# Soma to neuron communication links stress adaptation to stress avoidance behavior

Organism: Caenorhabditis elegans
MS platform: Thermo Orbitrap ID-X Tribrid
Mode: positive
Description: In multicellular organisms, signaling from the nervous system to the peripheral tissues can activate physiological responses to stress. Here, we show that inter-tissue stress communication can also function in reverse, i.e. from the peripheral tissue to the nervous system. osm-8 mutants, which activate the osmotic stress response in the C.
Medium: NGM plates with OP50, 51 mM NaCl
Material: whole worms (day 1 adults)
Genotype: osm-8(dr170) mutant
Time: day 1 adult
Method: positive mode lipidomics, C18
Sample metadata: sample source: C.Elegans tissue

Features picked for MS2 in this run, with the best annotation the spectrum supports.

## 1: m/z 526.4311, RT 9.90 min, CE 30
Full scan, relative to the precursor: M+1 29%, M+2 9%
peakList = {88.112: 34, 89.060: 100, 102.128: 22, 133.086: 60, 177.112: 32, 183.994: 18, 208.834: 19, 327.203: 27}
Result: Ion formula C27H60NO8+; adduct and structure open. (p = 0.94)

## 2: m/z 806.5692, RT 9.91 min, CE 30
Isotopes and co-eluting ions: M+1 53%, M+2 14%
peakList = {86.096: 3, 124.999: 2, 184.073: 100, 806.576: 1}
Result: [M+H]+ of PC 38:6, C46H80NO8P. (p = 0.96).
Peak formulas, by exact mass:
  184.073: C5H15NO4P+
  806.576: C46H81NO8P+ precursor

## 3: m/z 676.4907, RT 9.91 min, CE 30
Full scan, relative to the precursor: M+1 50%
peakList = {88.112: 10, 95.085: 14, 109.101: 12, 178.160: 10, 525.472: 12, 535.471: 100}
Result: Lipid: PE 31:1 (C36H70NO8P, [M+H]+).
Peak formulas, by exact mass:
  88.112: C5H14N+
  95.085: C7H11+
  109.101: C8H13+
  535.471: C34H63O4+

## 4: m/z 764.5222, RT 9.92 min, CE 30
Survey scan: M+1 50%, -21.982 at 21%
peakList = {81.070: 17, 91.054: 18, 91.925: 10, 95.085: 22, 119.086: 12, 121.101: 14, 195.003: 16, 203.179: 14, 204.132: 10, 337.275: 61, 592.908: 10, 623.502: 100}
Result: phosphatidylethanolamine; PE 38:6; C43H74NO8P; [M+H]+.
Peak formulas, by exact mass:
  81.070: C6H9+
  91.054: C7H7+
  95.085: C7H11+
  119.086: C9H11+
  121.101: C9H13+
  203.179: C15H23+
  337.275: C24H35N+•
  623.502: C41H67O4+

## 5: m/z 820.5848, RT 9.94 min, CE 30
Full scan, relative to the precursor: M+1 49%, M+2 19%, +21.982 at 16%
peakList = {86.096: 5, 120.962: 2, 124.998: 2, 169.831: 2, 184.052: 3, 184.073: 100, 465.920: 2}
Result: Ion formula C47H83NO8P+; adduct and structure open. Likely class: Glycerophospholipids. (p = 0.99).
Peak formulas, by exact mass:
  86.096: C5H12N+
  184.073: C5H15NO4P+
